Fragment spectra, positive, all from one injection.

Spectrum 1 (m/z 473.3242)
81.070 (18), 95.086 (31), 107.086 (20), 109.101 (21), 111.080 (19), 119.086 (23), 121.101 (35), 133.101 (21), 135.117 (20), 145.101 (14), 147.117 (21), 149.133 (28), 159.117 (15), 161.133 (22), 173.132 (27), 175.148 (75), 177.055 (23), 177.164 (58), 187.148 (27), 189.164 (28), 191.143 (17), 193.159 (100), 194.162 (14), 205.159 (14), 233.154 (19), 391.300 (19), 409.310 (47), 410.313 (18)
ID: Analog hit: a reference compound | C=C(C)C1CCC2(C(=O)O)CCC3(C)C(CCC4C5(C)CCC(=O)C(C)(C)C5C(O)CC43C)C12 | [M+H]+ | delta +1.9793 | +O -CH2. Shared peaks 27, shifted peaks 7. Likely C29H44O5, observed as [M+H]+. Treat the relationship as a lead only. Elutes at 5.1 min.
Peaks: 81.070 C6H9+; 95.086 C7H11+; 107.086 C8H11+; 109.101 C8H13+; 111.080 C7H11O+; 119.086 C9H11+; 121.101 C9H13+; 133.101 C10H13+; 135.117 C10H15+; 145.101 C11H13+; 147.117 C11H15+; 149.133 C11H17+; 159.117 C12H15+; 161.133 C12H17+; 173.132 C13H17+; 175.148 C13H19+; 177.164 C13H21+; 187.148 C14H19+; 189.164 C14H21+; 191.143 C13H19O+; 193.159 C13H21O+; 205.159 C14H21O+; 233.154 C15H21O2+; 391.300 C28H39O+; 409.310 C28H41O2+

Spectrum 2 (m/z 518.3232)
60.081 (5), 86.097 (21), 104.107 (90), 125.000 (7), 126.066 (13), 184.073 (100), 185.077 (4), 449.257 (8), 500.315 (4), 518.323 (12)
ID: Fragments are those of a lysophosphatidylcholine. Mass fits LPC 18:3, C26H48NO7P, as [M+H]+. Elutes at 4.9 min.
Peaks: 60.081 C3H10N+; 86.097 C5H12N+; 104.107 C5H14NO+; 125.000 C2H6O4P+; 184.073 C5H15NO4P+; 500.315 C26H47NO6P+; 518.323 C26H49NO7P+ (precursor)

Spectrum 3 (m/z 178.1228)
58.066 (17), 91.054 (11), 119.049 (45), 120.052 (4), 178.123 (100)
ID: Ion formula C11H16NO+; adduct and structure open. Class: Benzene and substituted derivatives. Confidence 1.00. Elutes at 5.0 min.
Peaks: 58.066 C3H8N+; 91.054 C7H7+; 119.049 C8H7O+; 178.123 C11H16NO+ (precursor)
Ranked candidates for C11H16NO [M]+: (3-formylphenyl)methyl-trimethylazanium, C[N+](C)(C)Cc1cccc(C=O)c1 (34%); (2-formylphenyl)methyl-trimethylazanium, C[N+](C)(C)Cc1ccccc1C=O (27%); trimethyl(phenacyl)azanium, C[N+](C)(C)CC(=O)c1ccccc1 (16%); (4-formylphenyl)methyl-trimethylazanium, C[N+](C)(C)Cc1ccc(C=O)cc1 (4%); something else (19%)

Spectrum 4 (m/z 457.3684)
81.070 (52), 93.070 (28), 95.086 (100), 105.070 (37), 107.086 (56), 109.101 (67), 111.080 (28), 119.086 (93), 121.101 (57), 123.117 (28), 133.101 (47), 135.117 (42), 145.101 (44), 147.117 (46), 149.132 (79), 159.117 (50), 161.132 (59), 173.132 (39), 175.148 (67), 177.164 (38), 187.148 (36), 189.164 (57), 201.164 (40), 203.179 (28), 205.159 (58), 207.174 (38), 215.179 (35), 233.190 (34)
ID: Ion C30H49O3+, likely [M+H]+ of C30H48O3; structure open. Class: Prenol lipids. Confidence 0.75. Elutes at 4.8 min.
Peaks: 81.070 C6H9+; 93.070 C7H9+; 95.086 C7H11+; 105.070 C8H9+; 107.086 C8H11+; 109.101 C8H13+; 111.080 C7H11O+; 119.086 C9H11+; 121.101 C9H13+; 123.117 C9H15+; 133.101 C10H13+; 135.117 C10H15+; 145.101 C11H13+; 147.117 C11H15+; 149.132 C11H17+; 159.117 C12H15+; 161.132 C12H17+; 173.132 C13H17+; 175.148 C13H19+; 177.164 C13H21+; 187.148 C14H19+; 189.164 C14H21+; 201.164 C15H21+; 203.179 C15H23+; 205.159 C14H21O+; 207.174 C14H23O+; 215.179 C16H23+; 233.190 C16H25O+

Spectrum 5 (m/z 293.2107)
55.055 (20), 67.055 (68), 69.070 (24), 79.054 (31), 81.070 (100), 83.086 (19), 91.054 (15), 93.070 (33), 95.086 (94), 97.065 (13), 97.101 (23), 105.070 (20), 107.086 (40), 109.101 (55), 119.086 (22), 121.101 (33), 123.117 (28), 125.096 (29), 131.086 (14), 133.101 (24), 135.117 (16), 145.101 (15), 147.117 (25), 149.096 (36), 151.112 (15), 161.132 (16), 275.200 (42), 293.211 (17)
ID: Ion formula C18H29O3+; adduct and structure open. Class: Fatty Acyls. Confidence 1.00. Elutes at 5.2 min.
Peaks: 55.055 C4H7+; 67.055 C5H7+; 69.070 C5H9+; 79.054 C6H7+; 81.070 C6H9+; 83.086 C6H11+; 91.054 C7H7+; 93.070 C7H9+; 95.086 C7H11+; 97.065 C6H9O+; 97.101 C7H13+; 105.070 C8H9+; 107.086 C8H11+; 109.101 C8H13+; 119.086 C9H11+; 121.101 C9H13+; 123.117 C9H15+; 125.096 C8H13O+; 131.086 C10H11+; 133.101 C10H13+; 135.117 C10H15+; 145.101 C11H13+; 147.117 C11H15+; 149.096 C10H13O+; 151.112 C10H15O+; 161.132 C12H17+; 275.200 C18H27O2+; 293.211 C18H29O3+ (precursor)

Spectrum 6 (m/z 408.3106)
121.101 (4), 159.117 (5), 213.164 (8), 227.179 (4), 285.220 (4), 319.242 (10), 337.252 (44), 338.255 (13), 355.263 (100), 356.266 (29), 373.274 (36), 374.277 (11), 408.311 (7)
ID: Ion formula C24H42NO4+; adduct and structure open. Confidence 1.00. Elutes at 5.0 min.
Peaks: 121.101 C9H13+; 159.117 C12H15+; 213.164 C16H21+; 319.242 C24H31+; 337.252 C24H33O+; 355.263 C24H35O2+; 373.274 C24H37O3+; 408.311 C24H42NO4+ (precursor)

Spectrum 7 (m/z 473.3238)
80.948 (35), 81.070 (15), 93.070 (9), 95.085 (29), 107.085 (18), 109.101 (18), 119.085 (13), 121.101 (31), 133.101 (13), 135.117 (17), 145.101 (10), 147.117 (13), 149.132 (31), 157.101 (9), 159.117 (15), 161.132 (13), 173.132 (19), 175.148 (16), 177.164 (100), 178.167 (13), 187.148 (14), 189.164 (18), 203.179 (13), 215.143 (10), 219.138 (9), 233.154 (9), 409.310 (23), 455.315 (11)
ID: Ion C29H45O5+, likely [M+H]+ of C29H44O5; structure open. Confidence 0.97. Elutes at 4.9 min.
Peaks: 81.070 C6H9+; 93.070 C7H9+; 95.085 C7H11+; 107.085 C8H11+; 109.101 C8H13+; 119.085 C9H11+; 121.101 C9H13+; 133.101 C10H13+; 135.117 C10H15+; 145.101 C11H13+; 147.117 C11H15+; 149.132 C11H17+; 157.101 C12H13+; 159.117 C12H15+; 161.132 C12H17+; 173.132 C13H17+; 175.148 C13H19+; 177.164 C13H21+; 187.148 C14H19+; 189.164 C14H21+; 203.179 C15H23+; 215.143 C15H19O+; 219.138 C14H19O2+; 233.154 C15H21O2+; 409.310 C28H41O2+; 455.315 C29H43O4+

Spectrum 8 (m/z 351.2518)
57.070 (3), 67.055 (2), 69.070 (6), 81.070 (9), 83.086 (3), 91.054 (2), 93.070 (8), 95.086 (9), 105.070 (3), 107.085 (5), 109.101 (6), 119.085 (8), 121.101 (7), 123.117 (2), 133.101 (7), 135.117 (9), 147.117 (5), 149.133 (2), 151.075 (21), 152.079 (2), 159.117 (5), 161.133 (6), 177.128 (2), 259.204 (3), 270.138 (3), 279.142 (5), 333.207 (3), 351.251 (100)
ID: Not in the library, but it fragments like FA 18:4 ethyl ester offset by +46.0055 = +CH2O2. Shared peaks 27, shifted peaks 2. So [M+H]+ of C21H34O4. Treat the relationship as a lead only. Elutes at 4.9 min.
Peaks: 57.070 C4H9+; 67.055 C5H7+; 69.070 C5H9+; 81.070 C6H9+; 83.086 C6H11+; 91.054 C7H7+; 93.070 C7H9+; 95.086 C7H11+; 105.070 C8H9+; 107.085 C8H11+; 109.101 C8H13+; 119.085 C9H11+; 121.101 C9H13+; 123.117 C9H15+; 133.101 C10H13+; 135.117 C10H15+; 147.117 C11H15+; 149.133 C11H17+; 151.075 C9H11O2+; 159.117 C12H15+; 161.133 C12H17+; 177.128 C12H17O+; 259.204 C18H27O+; 351.251 C21H35O4+ (precursor)

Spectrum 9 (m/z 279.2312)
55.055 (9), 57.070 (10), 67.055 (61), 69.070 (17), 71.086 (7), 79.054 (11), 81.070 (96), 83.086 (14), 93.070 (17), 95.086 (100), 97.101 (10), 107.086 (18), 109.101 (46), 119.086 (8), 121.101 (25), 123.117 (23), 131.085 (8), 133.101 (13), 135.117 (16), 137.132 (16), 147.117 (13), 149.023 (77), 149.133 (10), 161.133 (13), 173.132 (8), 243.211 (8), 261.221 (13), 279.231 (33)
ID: Ion formula C18H31O2+; adduct and structure open. Class: Fatty Acyls. Confidence 1.00. Elutes at 5.1 min.
Peaks: 55.055 C4H7+; 57.070 C4H9+; 67.055 C5H7+; 69.070 C5H9+; 71.086 C5H11+; 79.054 C6H7+; 81.070 C6H9+; 83.086 C6H11+; 93.070 C7H9+; 95.086 C7H11+; 97.101 C7H13+; 107.086 C8H11+; 109.101 C8H13+; 119.086 C9H11+; 121.101 C9H13+; 123.117 C9H15+; 131.085 C10H11+; 133.101 C10H13+; 135.117 C10H15+; 137.132 C10H17+; 147.117 C11H15+; 149.133 C11H17+; 161.133 C12H17+; 243.211 C18H27+; 261.221 C18H29O+; 279.231 C18H31O2+ (precursor)

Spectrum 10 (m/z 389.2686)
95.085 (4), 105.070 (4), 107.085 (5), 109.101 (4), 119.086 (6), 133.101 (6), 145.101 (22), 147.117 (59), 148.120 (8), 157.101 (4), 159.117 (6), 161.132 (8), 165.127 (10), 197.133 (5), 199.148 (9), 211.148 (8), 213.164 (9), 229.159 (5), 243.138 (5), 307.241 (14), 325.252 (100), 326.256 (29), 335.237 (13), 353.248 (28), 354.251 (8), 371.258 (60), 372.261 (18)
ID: Ion formula C24H37O4+; adduct and structure open. Confidence 1.00. Elutes at 4.8 min.
Peaks: 95.085 C7H11+; 105.070 C8H9+; 107.085 C8H11+; 109.101 C8H13+; 119.086 C9H11+; 133.101 C10H13+; 145.101 C11H13+; 147.117 C11H15+; 157.101 C12H13+; 159.117 C12H15+; 161.132 C12H17+; 165.127 C11H17O+; 197.133 C15H17+; 199.148 C15H19+; 211.148 C16H19+; 213.164 C16H21+; 229.159 C16H21O+; 243.138 C16H19O2+; 307.241 C23H31+; 325.252 C23H33O+; 335.237 C24H31O+; 353.248 C24H33O2+; 371.258 C24H35O3+

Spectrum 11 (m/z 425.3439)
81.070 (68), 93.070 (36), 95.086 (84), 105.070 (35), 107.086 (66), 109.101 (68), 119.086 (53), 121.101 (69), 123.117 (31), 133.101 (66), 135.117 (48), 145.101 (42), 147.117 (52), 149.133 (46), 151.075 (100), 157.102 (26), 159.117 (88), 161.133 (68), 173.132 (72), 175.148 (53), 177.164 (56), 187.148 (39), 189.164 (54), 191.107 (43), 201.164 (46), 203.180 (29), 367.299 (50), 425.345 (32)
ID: Ion formula C29H45O2+; adduct and structure open. Confidence 1.00. Elutes at 5.1 min.
Peaks: 81.070 C6H9+; 93.070 C7H9+; 95.086 C7H11+; 105.070 C8H9+; 107.086 C8H11+; 109.101 C8H13+; 119.086 C9H11+; 121.101 C9H13+; 123.117 C9H15+; 133.101 C10H13+; 135.117 C10H15+; 145.101 C11H13+; 147.117 C11H15+; 149.133 C11H17+; 151.075 C9H11O2+; 157.102 C12H13+; 159.117 C12H15+; 161.133 C12H17+; 173.132 C13H17+; 175.148 C13H19+; 177.164 C13H21+; 187.148 C14H19+; 189.164 C14H21+; 191.107 C12H15O2+; 201.164 C15H21+; 203.180 C15H23+; 367.299 C26H39O+; 425.345 C29H45O2+ (precursor)

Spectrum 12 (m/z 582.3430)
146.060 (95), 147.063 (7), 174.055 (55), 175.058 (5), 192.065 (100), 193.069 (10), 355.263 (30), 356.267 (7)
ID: Ion C34H48NO7+, likely [M+H]+ of C34H47NO7; structure open. Confidence 0.96. Elutes at 5.0 min.
Peaks: 146.060 C9H8NO+; 174.055 C10H8NO2+; 192.065 C10H10NO3+; 355.263 C24H35O2+
Ranked candidates for C34H47NO7 [M+H]+: CC(CCC(=O)O)C1CCC2C3C(O)CC4CC(OC(=O)CC5C(=O)Nc6ccccc65)CCC4(C)C3CC(O)C12C (in silico) (17%); something else (83%)

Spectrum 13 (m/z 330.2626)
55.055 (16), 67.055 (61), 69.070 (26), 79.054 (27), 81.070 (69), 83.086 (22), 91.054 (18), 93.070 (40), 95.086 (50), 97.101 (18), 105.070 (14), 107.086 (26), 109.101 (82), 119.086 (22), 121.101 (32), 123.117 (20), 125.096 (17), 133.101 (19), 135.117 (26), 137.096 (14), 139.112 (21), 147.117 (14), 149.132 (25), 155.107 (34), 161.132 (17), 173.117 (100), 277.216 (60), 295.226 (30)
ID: Ion C18H36NO4+, likely [M+NH4]+ of C18H32O4; structure open. Confidence 0.98. Elutes at 5.0 min.
Peaks: 55.055 C4H7+; 67.055 C5H7+; 69.070 C5H9+; 79.054 C6H7+; 81.070 C6H9+; 83.086 C6H11+; 91.054 C7H7+; 93.070 C7H9+; 95.086 C7H11+; 97.101 C7H13+; 105.070 C8H9+; 107.086 C8H11+; 109.101 C8H13+; 119.086 C9H11+; 121.101 C9H13+; 123.117 C9H15+; 125.096 C8H13O+; 133.101 C10H13+; 135.117 C10H15+; 137.096 C9H13O+; 139.112 C9H15O+; 147.117 C11H15+; 149.132 C11H17+; 155.107 C9H15O2+; 161.132 C12H17+; 173.117 C9H17O3+; 277.216 C18H29O2+; 295.226 C18H31O3+

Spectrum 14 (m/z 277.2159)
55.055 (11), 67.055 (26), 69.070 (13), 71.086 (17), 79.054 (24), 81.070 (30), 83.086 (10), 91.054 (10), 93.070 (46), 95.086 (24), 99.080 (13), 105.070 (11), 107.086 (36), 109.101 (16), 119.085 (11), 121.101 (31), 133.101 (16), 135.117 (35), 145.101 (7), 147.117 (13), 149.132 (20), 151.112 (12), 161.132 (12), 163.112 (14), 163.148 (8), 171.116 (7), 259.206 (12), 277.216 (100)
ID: Ion formula C18H29O2+; adduct and structure open. Confidence 1.00. Elutes at 4.8 min.
Peaks: 55.055 C4H7+; 67.055 C5H7+; 69.070 C5H9+; 71.086 C5H11+; 79.054 C6H7+; 81.070 C6H9+; 83.086 C6H11+; 91.054 C7H7+; 93.070 C7H9+; 95.086 C7H11+; 99.080 C6H11O+; 105.070 C8H9+; 107.086 C8H11+; 109.101 C8H13+; 119.085 C9H11+; 121.101 C9H13+; 133.101 C10H13+; 135.117 C10H15+; 145.101 C11H13+; 147.117 C11H15+; 149.132 C11H17+; 151.112 C10H15O+; 161.132 C12H17+; 163.112 C11H15O+; 163.148 C12H19+; 259.206 C18H27O+; 277.216 C18H29O2+ (precursor)

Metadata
Organism: Mus musculus
Instrument: Q Exactive
Preparation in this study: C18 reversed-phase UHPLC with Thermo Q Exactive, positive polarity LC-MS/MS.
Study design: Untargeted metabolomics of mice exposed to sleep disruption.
Strain: C57BL/6N
Treatment: sleep disruption (group not specified)
Method: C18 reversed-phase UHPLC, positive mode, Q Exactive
Data set: ONR MouseStudy
Repository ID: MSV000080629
